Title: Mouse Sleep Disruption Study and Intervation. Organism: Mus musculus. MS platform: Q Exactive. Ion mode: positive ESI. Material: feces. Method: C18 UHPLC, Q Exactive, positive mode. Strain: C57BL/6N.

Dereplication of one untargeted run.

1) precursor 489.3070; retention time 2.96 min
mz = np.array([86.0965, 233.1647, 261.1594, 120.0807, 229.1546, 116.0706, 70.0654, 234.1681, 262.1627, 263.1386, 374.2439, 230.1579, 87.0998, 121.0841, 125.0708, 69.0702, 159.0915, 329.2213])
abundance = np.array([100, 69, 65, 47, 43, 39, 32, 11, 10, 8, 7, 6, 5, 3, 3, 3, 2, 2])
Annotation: Ion C26H41N4O5+, likely [M+H]+ of C26H40N4O5; structure open. Class: Polypeptides.
Chance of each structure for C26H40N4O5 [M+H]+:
CCC(C)C(N)C(=O)NC(Cc1ccccc1)C(=O)NC(C(=O)N1CCCC1C(=O)O)C(C)CC (in silico) 0.09
CCC(C)C(N)C(=O)NC(Cc1ccccc1)C(=O)NC(CC(C)C)C(=O)N1CCCC1C(=O)O (in silico) 0.03
CCC(C)C(NC(=O)C(Cc1ccccc1)NC(=O)C(N)CC(C)C)C(=O)N1CCCC1C(=O)O (in silico) 0.03
other 0.85
Annotated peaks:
374.2439 = C21H32N3O3+
263.1386 = C14H19N2O3+
261.1594 = C15H21N2O2+
233.1647 = C14H21N2O+
229.1546 = C11H21N2O3+
120.0807 = C8H10N+
116.0706 = C5H10NO2+
86.0965 = C5H12N+
70.0654 = C4H8N+

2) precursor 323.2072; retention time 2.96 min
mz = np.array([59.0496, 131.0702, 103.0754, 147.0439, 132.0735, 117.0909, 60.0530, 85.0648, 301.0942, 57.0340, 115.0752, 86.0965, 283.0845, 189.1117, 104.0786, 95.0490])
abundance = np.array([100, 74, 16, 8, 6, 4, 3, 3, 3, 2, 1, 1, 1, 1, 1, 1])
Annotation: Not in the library, but it fragments like PPG (5) (CC(O)COC(C)COC(C)COC(C)COC(C)CO) offset by +13.9793 = +O -H2. That gives C15H30O7 ([M+H]+). Probably CH2 oxidized to a carbonyl; the site is not known. The link is tentative.
Annotated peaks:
189.1117 = C9H17O4+
131.0702 = C6H11O3+
117.0909 = C6H13O2+
115.0752 = C6H11O2+
59.0496 = C3H7O+
57.0340 = C3H5O+

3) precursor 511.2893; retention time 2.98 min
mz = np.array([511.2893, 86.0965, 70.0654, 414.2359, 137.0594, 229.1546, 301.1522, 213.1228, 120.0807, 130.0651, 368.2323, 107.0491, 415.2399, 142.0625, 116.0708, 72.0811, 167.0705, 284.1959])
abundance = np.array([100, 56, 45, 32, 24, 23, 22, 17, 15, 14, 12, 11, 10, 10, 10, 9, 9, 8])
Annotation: Ion C26H40N4NaO5+, likely [M+Na]+ of C26H40N4O5; structure open. Class: Polypeptides.
Annotated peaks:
511.2893 = C26H40N4NaO5+ (precursor)
213.1228 = C10H17N2O3+
167.0705 = C9H11O3+
142.0625 = C8H9NNa+
137.0594 = C8H9O2+
130.0651 = C9H8N+
120.0807 = C8H10N+
116.0708 = C5H10NO2+
107.0491 = C7H7O+
86.0965 = C5H12N+
72.0811 = C4H10N+
70.0654 = C4H8N+

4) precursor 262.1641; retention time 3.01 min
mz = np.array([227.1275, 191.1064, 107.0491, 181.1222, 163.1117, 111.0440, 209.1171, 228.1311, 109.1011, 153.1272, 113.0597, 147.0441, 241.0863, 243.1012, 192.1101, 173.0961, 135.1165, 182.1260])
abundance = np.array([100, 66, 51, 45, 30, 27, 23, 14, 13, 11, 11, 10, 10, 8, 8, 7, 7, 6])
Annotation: Ion formula C12H24NO5+; adduct and structure open.
Annotated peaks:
227.1275 = C12H19O4+ (loss of H2O + NH3)
209.1171 = C12H17O3+ (loss of 2 H2O + NH3)
191.1064 = C12H15O2+ (loss of H9NO3)
181.1222 = C11H17O2+ (loss of CH7NO3)
173.0961 = C12H13O+ (loss of H11NO4)
163.1117 = C11H15O+ (loss of CH9NO4)
153.1272 = C10H17O+
135.1165 = C10H15+
113.0597 = C6H9O2+
111.0440 = C6H7O2+
109.1011 = C8H13+
107.0491 = C7H7O+

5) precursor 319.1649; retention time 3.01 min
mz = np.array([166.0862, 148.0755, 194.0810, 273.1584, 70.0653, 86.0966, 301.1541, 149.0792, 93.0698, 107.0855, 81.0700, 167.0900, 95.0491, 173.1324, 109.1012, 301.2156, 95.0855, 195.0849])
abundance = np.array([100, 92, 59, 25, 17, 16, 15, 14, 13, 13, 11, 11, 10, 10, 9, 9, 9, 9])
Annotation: Ion C17H23N2O4+, likely [M+H]+ of C17H22N2O4; structure open.
Annotated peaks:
301.1541 = C17H21N2O3+ (loss of H2O)
273.1584 = C16H21N2O2+ (loss of CH2O2)
194.0810 = C10H12NO3+
173.1324 = C13H17+
166.0862 = C9H12NO2+
148.0755 = C9H10NO+
109.1012 = C8H13+
107.0855 = C8H11+
95.0855 = C7H11+
95.0491 = C6H7O+
93.0698 = C7H9+
86.0966 = C5H12N+
81.0700 = C6H9+
70.0653 = C4H8N+

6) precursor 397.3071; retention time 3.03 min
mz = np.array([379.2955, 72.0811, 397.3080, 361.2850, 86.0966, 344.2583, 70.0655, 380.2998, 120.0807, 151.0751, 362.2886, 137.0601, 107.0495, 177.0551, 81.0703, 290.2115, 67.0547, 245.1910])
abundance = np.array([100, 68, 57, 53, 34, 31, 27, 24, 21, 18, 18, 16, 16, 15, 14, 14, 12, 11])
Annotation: Ion C22H41N2O4+, likely [M+H]+ of C22H40N2O4; structure open.
Annotated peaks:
397.3080 = C22H41N2O4+ (precursor)
379.2955 = C22H39N2O3+ (loss of H2O)
361.2850 = C22H37N2O2+ (loss of 2 H2O)
344.2583 = C22H34NO2+ (loss of 2 H2O + NH3)
177.0551 = C10H9O3+
151.0751 = C9H11O2+
137.0601 = C8H9O2+
120.0807 = C8H10N+
107.0495 = C7H7O+
86.0966 = C5H12N+
81.0703 = C6H9+
72.0811 = C4H10N+
70.0655 = C4H8N+
67.0547 = C5H7+

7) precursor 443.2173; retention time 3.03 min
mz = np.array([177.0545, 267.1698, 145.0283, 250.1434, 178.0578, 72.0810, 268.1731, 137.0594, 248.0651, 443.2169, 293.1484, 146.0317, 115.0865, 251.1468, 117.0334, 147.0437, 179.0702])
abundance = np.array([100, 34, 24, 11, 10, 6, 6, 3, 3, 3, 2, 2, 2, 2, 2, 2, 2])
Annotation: Level 3: related to the [M+H]+ ion of Diferuloyl putrescine, COc1cc(C=CC(=O)NCCCCNC(=O)C=Cc2ccc(O)c(OC)c2)ccc1O, with +H2 (+2.0157 Da). Formula C24H30N2O6, [M+H]+. Probably two more hydrogens (a reduced form); the site is not known. The formula is firmer than the structure.
Annotated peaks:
443.2169 = C24H31N2O6+ (precursor)
293.1484 = C15H21N2O4+
267.1698 = C14H23N2O3+
250.1434 = C14H20NO3+
179.0702 = C10H11O3+
177.0545 = C10H9O3+
147.0437 = C9H7O2+
145.0283 = C9H5O2+
117.0334 = C8H5O+
115.0865 = C5H11N2O+

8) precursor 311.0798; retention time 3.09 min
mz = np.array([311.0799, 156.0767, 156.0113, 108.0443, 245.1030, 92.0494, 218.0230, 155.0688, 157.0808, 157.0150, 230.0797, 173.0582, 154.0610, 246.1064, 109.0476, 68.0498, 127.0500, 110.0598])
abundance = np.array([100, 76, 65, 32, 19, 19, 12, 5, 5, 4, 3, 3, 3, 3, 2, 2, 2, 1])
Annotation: Sulfadimethoxine, C12H14N4O4S, [M+H]+, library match (level 2). SMILES COc1cc(NS(=O)(=O)c2ccc(N)cc2)nc(OC)n1 The spectrum does not separate it from Sulfadoxine (COc1ncnc(NS(=O)(=O)c2ccc(N)cc2)c1OC). Class: Benzenoids / Benzene and substituted derivatives.
Annotated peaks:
311.0799 = C12H15N4O4S+ (precursor)
245.1030 = C12H13N4O2+ (loss of H2O2S)
218.0230 = C6H8N3O4S+ (loss of C6H7N)
156.0767 = C6H10N3O2+
156.0113 = C6H6NO2S+
154.0610 = C6H8N3O2+
127.0500 = C5H7N2O2+
110.0598 = C6H8NO+
108.0443 = C6H6NO+
92.0494 = C6H6N+

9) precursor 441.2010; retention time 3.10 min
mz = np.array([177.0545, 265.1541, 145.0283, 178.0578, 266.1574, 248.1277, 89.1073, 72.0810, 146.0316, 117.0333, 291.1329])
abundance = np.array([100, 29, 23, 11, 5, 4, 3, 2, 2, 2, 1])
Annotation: Diferuloyl putrescine, C24H28N2O6, [M+H]+, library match (level 2). SMILES COc1cc(C=CC(=O)NCCCCNC(=O)C=Cc2ccc(O)c(OC)c2)ccc1O. (Benzenoids / Phenols).
Annotated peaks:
265.1541 = C14H21N2O3+ (*NCCCCNC(=O)C=Cc1ccc(O)c(OC)c1)
248.1277 = C14H18NO3+ (*CCCCNC(=O)C=Cc1ccc(O)c(OC)c1)
177.0545 = C10H9O3+ feruloyl acylium
145.0283 = C9H5O2+
117.0333 = C8H5O+

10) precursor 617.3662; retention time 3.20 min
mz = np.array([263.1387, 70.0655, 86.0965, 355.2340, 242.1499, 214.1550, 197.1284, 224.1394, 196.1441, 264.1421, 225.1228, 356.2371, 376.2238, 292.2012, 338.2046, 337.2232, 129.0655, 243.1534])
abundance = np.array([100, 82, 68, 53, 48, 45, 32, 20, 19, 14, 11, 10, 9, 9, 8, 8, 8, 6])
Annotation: Ion C31H49N6O7+, likely [M+H]+ of C31H48N6O7; structure open. Class: Polypeptides.
Annotated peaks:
376.2238 = C20H30N3O4+
355.2340 = C17H31N4O4+
292.2012 = C16H26N3O2+
263.1387 = C14H19N2O3+
242.1499 = C11H20N3O3+
225.1228 = C11H17N2O3+
224.1394 = C11H18N3O2+
214.1550 = C10H20N3O2+
197.1284 = C10H17N2O2+
196.1441 = C10H18N3O+
129.0655 = C5H9N2O2+
86.0965 = C5H12N+
70.0655 = C4H8N+

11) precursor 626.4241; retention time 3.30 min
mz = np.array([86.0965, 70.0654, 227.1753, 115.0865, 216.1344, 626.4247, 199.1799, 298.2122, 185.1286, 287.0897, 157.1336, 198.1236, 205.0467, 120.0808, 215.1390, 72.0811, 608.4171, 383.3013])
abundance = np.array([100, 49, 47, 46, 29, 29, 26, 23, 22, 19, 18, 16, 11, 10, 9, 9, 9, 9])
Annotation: Ion C30H56N7O7+, likely [M+H]+ of C30H55N7O7; structure open. Class: Carboxylic acids and derivatives.
Annotated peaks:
626.4247 = C30H56N7O7+ (precursor)
608.4171 = C30H54N7O6+ (loss of H2O)
383.3013 = C20H39N4O3+
298.2122 = C15H28N3O3+
227.1753 = C12H23N2O2+
216.1344 = C9H18N3O3+
215.1390 = C10H19N2O3+
199.1799 = C11H23N2O+
198.1236 = C9H16N3O2+
185.1286 = C9H17N2O2+
157.1336 = C8H17N2O+
120.0808 = C8H10N+
115.0865 = C5H11N2O+
86.0965 = C5H12N+
72.0811 = C4H10N+
70.0654 = C4H8N+

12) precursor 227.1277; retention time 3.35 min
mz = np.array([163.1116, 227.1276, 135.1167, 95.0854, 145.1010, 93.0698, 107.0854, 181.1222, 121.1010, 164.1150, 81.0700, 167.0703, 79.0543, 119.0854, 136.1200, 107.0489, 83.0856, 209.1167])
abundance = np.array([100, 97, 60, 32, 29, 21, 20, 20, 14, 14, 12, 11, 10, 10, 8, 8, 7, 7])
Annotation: Ion formula C12H19O4+; adduct and structure open.
Annotated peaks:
227.1276 = C12H19O4+ (precursor)
209.1167 = C12H17O3+ (loss of H2O)
181.1222 = C11H17O2+ (loss of CH2O2)
167.0703 = C9H11O3+ (loss of C3H8O)
163.1116 = C11H15O+ (loss of CH2O2 + H2O)
145.1010 = C11H13+ (loss of CH6O4)
135.1167 = C10H15+ (loss of C2H4O4)
121.1010 = C9H13+
119.0854 = C9H11+
107.0854 = C8H11+
107.0489 = C7H7O+
95.0854 = C7H11+
93.0698 = C7H9+
83.0856 = C6H11+
81.0700 = C6H9+
79.0543 = C6H7+

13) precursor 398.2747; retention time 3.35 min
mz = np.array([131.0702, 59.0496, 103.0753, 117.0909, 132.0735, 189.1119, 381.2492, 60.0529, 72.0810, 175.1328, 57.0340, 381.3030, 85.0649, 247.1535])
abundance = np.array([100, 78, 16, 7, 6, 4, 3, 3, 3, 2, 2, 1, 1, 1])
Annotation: Ion C18H40NO8+, likely [M+NH4]+ of C18H36O8; structure open. Class: Organooxygen compounds.
Chance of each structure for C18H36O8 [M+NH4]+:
CC(O)COC(C)COC(C)COC(C)COC(C)COC(C)C(=O)O (in silico) 0.20
CC(O)COC(C)COC(C)COC(C)C(=O)OC(C)COC(C)CO 0.03
other 0.77
Annotated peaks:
189.1119 = C9H17O4+
131.0702 = C6H11O3+
117.0909 = C6H13O2+
103.0753 = C5H11O2+
59.0496 = C3H7O+

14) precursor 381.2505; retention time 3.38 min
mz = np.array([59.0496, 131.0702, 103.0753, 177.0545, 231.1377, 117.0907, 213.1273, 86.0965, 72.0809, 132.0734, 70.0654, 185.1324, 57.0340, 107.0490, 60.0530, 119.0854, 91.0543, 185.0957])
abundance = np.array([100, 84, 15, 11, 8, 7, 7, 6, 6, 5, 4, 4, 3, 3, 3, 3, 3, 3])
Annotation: Ion C18H37O8+, likely [M+H]+ of C18H36O8; structure open. Class: Organooxygen compounds.
Chance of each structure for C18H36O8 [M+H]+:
CC(O)COC(C)COC(C)COC(C)COC(C)COC(C)C(=O)O (in silico) 0.18
CC(O)COC(C)COC(C)COC(C)C(=O)OC(C)COC(C)CO 0.05
CC(O)COC(C)COC(C)COC(C)COC(C)COCCC(=O)O 0.03
other 0.74
Annotated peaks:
177.0545 = C10H9O3+
131.0702 = C6H11O3+
117.0907 = C6H13O2+
103.0753 = C5H11O2+
59.0496 = C3H7O+

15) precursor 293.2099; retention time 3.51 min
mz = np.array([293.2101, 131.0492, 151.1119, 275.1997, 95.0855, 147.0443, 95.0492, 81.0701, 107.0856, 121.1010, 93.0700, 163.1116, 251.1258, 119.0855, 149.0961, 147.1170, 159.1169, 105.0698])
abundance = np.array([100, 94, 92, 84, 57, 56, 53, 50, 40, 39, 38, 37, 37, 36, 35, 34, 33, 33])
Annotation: Ion formula C18H29O3+; adduct and structure open. Class: Fatty Acyls.
Annotated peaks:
293.2101 = C18H29O3+ (precursor)
275.1997 = C18H27O2+ (loss of H2O)
163.1116 = C11H15O+
159.1169 = C12H15+
151.1119 = C10H15O+
149.0961 = C10H13O+
147.1170 = C11H15+
147.0443 = C9H7O2+
131.0492 = C9H7O+
121.1010 = C9H13+
119.0855 = C9H11+
107.0856 = C8H11+
105.0698 = C8H9+
95.0855 = C7H11+
95.0492 = C6H7O+
93.0700 = C7H9+
81.0701 = C6H9+

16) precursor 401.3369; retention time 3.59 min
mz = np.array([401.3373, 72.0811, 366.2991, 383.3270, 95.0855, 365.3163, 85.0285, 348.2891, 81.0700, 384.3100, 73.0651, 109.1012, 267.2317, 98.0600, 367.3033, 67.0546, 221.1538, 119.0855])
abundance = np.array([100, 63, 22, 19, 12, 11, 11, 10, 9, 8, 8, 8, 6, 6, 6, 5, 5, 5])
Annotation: Ion C22H45N2O4+, likely [M+H]+ of C22H44N2O4; structure open.
Annotated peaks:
401.3373 = C22H45N2O4+ (precursor)
384.3100 = C22H42NO4+ (loss of NH3)
383.3270 = C22H43N2O3+ (loss of H2O)
366.2991 = C22H40NO3+ (loss of H2O + NH3)
365.3163 = C22H41N2O2+ (loss of 2 H2O)
348.2891 = C22H38NO2+ (loss of 2 H2O + NH3)
267.2317 = C17H31O2+
119.0855 = C9H11+
109.1012 = C8H13+
98.0600 = C5H8NO+
95.0855 = C7H11+
85.0285 = C4H5O2+
81.0700 = C6H9+
73.0651 = C4H9O+
72.0811 = C4H10N+
67.0546 = C5H7+

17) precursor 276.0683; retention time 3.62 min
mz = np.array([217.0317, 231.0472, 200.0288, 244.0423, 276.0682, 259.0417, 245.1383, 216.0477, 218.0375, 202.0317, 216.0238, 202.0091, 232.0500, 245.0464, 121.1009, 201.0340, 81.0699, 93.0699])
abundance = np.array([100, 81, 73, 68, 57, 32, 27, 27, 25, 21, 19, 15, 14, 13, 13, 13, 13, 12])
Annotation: Ion formula C14H14NO3S+; adduct and structure open.
Annotated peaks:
276.0682 = C14H14NO3S+ (precursor)
259.0417 = C14H11O3S+ (loss of NH3)
244.0423 = C13H10NO2S+ (loss of CH4O)
231.0472 = C13H11O2S+ (loss of CH3NO)
217.0317 = C12H9O2S+ (loss of C2H5NO)
216.0477 = C12H10NOS+ (loss of C2H4O2)
216.0238 = C12H8O2S+•
202.0091 = C11H6O2S+•
200.0288 = C12H8OS+•
93.0699 = C7H9+
81.0699 = C6H9+

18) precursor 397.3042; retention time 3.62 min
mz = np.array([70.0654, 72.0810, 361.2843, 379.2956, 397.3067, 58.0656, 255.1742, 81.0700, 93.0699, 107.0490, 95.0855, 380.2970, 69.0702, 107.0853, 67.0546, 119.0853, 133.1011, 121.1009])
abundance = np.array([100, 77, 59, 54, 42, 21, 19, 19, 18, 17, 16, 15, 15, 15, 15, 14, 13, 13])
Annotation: Ion C22H41N2O4+, likely [M+H]+ of C22H40N2O4; structure open.
Annotated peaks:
397.3067 = C22H41N2O4+ (precursor)
379.2956 = C22H39N2O3+ (loss of H2O)
361.2843 = C22H37N2O2+ (loss of 2 H2O)
133.1011 = C10H13+
121.1009 = C9H13+
119.0853 = C9H11+
107.0853 = C8H11+
107.0490 = C7H7O+
95.0855 = C7H11+
93.0699 = C7H9+
81.0700 = C6H9+
72.0810 = C4H10N+
70.0654 = C4H8N+
69.0702 = C5H9+
67.0546 = C5H7+
58.0656 = C3H8N+

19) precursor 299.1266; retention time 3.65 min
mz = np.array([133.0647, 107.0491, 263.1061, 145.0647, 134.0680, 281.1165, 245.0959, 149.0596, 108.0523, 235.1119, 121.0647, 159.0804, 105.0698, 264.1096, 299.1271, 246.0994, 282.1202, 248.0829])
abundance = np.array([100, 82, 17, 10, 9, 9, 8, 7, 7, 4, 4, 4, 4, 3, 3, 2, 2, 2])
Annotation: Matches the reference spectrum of Enterolactone. Formula C18H18O4, ion [M+H]+, structure O=C1OCC(Cc2cccc(O)c2)C1Cc1cccc(O)c1. Compound class: Lignans, neolignans and related compounds > Furanoid lignans.
Annotated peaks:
299.1271 = C18H19O4+ (precursor)
281.1165 = C18H17O3+ (loss of H2O)
263.1061 = C18H15O2+ (loss of 2 H2O)
245.0959 = C18H13O+ (loss of 3 H2O)
235.1119 = C17H15O+ (loss of CH2O2 + H2O)
159.0804 = C11H11O+
149.0596 = C9H9O2+
145.0647 = C10H9O+
133.0647 = C9H9O+
121.0647 = C8H9O+
107.0491 = C7H7O+ (*Cc1cccc(O)c1)
105.0698 = C8H9+

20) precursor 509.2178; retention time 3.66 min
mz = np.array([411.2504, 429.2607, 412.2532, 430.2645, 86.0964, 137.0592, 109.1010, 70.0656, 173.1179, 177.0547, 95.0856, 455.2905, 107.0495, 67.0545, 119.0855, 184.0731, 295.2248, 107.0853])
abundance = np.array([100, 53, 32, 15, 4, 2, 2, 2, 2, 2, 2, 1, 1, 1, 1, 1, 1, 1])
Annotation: Ion C24H38NaO8S+, likely [M+Na]+ of C24H38O8S; structure open. Class: Steroids and steroid derivatives.
Chance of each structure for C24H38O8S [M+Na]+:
CC(CCC(=O)O)C1CCC2C3C(O)CC4CC(OS(=O)(=O)O)CCC4(C)C3CC(=O)C12C (in silico) 0.13
CC(CCC(=O)O)C1CCC2C3C(OS(=O)(=O)O)CC4CC(=O)CCC4(C)C3CC(O)C12C 0.13
CC(CCC(=O)O)C1CCC2C3C(=O)CC4CC(O)CCC4(C)C3CC(OS(=O)(=O)O)C12C (in silico) 0.03
other 0.71
Annotated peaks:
429.2607 = C24H38NaO5+ (loss of SO3)
411.2504 = C24H36NaO4+ (loss of H2O4S)

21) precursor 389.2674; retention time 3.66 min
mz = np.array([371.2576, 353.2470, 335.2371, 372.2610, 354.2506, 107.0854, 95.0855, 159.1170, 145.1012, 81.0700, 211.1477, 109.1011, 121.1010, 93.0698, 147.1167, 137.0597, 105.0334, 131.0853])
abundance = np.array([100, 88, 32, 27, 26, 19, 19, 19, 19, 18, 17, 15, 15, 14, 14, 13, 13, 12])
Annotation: Ion formula C24H37O4+; adduct and structure open. Class: Steroids and steroid derivatives.
Annotated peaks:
371.2576 = C24H35O3+ (loss of H2O)
353.2470 = C24H33O2+ (loss of 2 H2O)
335.2371 = C24H31O+ (loss of 3 H2O)
211.1477 = C16H19+
159.1170 = C12H15+
147.1167 = C11H15+
145.1012 = C11H13+
137.0597 = C8H9O2+
131.0853 = C10H11+
121.1010 = C9H13+
109.1011 = C8H13+
107.0854 = C8H11+
105.0334 = C7H5O+
95.0855 = C7H11+
93.0698 = C7H9+
81.0700 = C6H9+

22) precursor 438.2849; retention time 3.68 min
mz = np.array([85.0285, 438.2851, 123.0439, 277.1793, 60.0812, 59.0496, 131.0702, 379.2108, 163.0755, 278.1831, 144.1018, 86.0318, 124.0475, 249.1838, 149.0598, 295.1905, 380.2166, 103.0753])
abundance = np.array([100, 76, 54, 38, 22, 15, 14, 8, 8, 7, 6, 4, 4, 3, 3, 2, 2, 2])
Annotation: Level 3: CAR 17:4;O2 | C24H39NO6 | [M+H]+.
Annotated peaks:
438.2851 = C24H40NO6+ (precursor)
379.2108 = C21H31O6+ (loss of C3H9N)
277.1793 = C17H25O3+
163.0755 = C10H11O2+
144.1018 = C7H14NO2+
131.0702 = C6H11O3+
123.0439 = C7H7O2+
85.0285 = C4H5O2+
60.0812 = C3H10N+
59.0496 = C3H7O+

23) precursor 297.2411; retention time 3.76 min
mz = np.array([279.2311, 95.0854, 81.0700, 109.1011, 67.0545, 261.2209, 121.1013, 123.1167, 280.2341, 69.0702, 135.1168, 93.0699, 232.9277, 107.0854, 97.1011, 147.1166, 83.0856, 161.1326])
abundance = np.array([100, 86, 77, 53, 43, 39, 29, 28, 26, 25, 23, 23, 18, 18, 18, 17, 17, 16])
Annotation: Ion formula C18H33O3+; adduct and structure open.
Annotated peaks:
279.2311 = C18H31O2+ (loss of H2O)
261.2209 = C18H29O+ (loss of 2 H2O)
161.1326 = C12H17+
147.1166 = C11H15+
135.1168 = C10H15+
123.1167 = C9H15+
121.1013 = C9H13+
109.1011 = C8H13+
107.0854 = C8H11+
97.1011 = C7H13+
95.0854 = C7H11+
93.0699 = C7H9+
83.0856 = C6H11+
81.0700 = C6H9+
69.0702 = C5H9+
67.0545 = C5H7+

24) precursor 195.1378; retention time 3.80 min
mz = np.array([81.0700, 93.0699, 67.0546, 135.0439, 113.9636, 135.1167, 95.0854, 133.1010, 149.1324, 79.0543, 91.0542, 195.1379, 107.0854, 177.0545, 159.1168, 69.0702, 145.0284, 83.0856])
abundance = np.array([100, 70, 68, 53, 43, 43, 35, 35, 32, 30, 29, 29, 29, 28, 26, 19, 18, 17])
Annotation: Ion formula C12H19O2+; adduct and structure open.
Annotated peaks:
195.1379 = C12H19O2+ (precursor)
159.1168 = C12H15+ (loss of 2 H2O)
149.1324 = C11H17+ (loss of CH2O2)
135.1167 = C10H15+ (loss of C2H4O2)
133.1010 = C10H13+ (loss of C2H6O2)
107.0854 = C8H11+ (loss of C4H8O2)
95.0854 = C7H11+
93.0699 = C7H9+
91.0542 = C7H7+
83.0856 = C6H11+
81.0700 = C6H9+
79.0543 = C6H7+
69.0702 = C5H9+
67.0546 = C5H7+

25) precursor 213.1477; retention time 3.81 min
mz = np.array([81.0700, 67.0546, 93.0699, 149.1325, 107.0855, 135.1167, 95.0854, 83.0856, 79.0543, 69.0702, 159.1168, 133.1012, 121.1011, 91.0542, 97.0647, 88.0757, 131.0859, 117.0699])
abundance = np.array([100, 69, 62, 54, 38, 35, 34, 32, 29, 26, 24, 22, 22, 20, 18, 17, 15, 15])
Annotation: Ion formula C12H21O3+; adduct and structure open.
Annotated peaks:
159.1168 = C12H15+ (loss of 3 H2O)
149.1325 = C11H17+ (loss of CH2O2 + H2O)
135.1167 = C10H15+ (loss of C2H6O3)
133.1012 = C10H13+ (loss of C2H8O3)
131.0859 = C10H11+ (loss of C2H10O3)
121.1011 = C9H13+ (loss of C3H8O3)
117.0699 = C9H9+ (loss of C3H12O3)
107.0855 = C8H11+
97.0647 = C6H9O+
95.0854 = C7H11+
93.0699 = C7H9+
91.0542 = C7H7+
83.0856 = C6H11+
81.0700 = C6H9+
79.0543 = C6H7+
69.0702 = C5H9+
67.0546 = C5H7+

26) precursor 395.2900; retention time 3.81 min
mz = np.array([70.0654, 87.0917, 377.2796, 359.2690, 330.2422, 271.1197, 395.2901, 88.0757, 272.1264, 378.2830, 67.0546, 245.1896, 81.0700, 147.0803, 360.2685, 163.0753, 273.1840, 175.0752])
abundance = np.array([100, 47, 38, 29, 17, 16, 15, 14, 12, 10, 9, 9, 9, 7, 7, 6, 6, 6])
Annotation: Ion formula C22H39N2O4+; adduct and structure open.
Annotated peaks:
395.2901 = C22H39N2O4+ (precursor)
377.2796 = C22H37N2O3+ (loss of H2O)
359.2690 = C22H35N2O2+ (loss of 2 H2O)
330.2422 = C21H32NO2+ (loss of CH7NO2)
245.1896 = C17H25O+
175.0752 = C11H11O2+
163.0753 = C10H11O2+
147.0803 = C10H11O+
88.0757 = C4H10NO+
87.0917 = C4H11N2+
81.0700 = C6H9+
70.0654 = C4H8N+
67.0546 = C5H7+

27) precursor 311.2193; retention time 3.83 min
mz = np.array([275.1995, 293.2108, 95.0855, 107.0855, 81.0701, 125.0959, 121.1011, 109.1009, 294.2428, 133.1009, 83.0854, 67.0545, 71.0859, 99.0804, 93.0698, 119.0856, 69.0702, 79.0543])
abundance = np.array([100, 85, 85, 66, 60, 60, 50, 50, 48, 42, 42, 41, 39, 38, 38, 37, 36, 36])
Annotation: Ion formula C18H31O4+; adduct and structure open. Class: Fatty Acyls.
Annotated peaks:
293.2108 = C18H29O3+ (loss of H2O)
275.1995 = C18H27O2+ (loss of 2 H2O)
133.1009 = C10H13+
125.0959 = C8H13O+
121.1011 = C9H13+
119.0856 = C9H11+
109.1009 = C8H13+
107.0855 = C8H11+
99.0804 = C6H11O+
95.0855 = C7H11+
93.0698 = C7H9+
83.0854 = C6H11+
81.0701 = C6H9+
79.0543 = C6H7+
71.0859 = C5H11+
69.0702 = C5H9+
67.0545 = C5H7+

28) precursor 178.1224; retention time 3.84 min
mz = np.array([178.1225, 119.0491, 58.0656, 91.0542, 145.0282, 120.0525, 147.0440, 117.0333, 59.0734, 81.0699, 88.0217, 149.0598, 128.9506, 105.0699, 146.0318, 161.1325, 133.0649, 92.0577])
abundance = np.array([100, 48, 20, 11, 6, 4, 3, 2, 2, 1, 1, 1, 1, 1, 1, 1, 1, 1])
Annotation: Ion formula C11H16NO+; adduct and structure open.
Chance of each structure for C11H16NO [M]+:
(2-formylphenyl)methyl-trimethylazanium, C[N+](C)(C)Cc1ccccc1C=O 0.16
trimethyl(phenacyl)azanium, C[N+](C)(C)CC(=O)c1ccccc1 0.09
(3-formylphenyl)methyl-trimethylazanium, C[N+](C)(C)Cc1cccc(C=O)c1 0.06
other 0.69
Annotated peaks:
178.1225 = C11H16NO+ (precursor)
119.0491 = C8H7O+ (loss of C3H9N)
91.0542 = C7H7+ (loss of C4H9NO)
58.0656 = C3H8N+

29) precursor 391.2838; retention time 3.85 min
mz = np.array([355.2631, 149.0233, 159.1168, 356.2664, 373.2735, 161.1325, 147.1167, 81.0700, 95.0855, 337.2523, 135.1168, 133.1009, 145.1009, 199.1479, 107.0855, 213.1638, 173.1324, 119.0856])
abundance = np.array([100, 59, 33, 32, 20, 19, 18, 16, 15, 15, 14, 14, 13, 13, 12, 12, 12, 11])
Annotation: Ion formula C24H39O4+; adduct and structure open. Class: Steroids and steroid derivatives.
Annotated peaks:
373.2735 = C24H37O3+ (loss of H2O)
355.2631 = C24H35O2+ (loss of 2 H2O)
337.2523 = C24H33O+ (loss of 3 H2O)
213.1638 = C16H21+
199.1479 = C15H19+
173.1324 = C13H17+
161.1325 = C12H17+
159.1168 = C12H15+
149.0233 = C8H5O3+
147.1167 = C11H15+
145.1009 = C11H13+
135.1168 = C10H15+
133.1009 = C10H13+
119.0856 = C9H11+
107.0855 = C8H11+
95.0855 = C7H11+
81.0700 = C6H9+
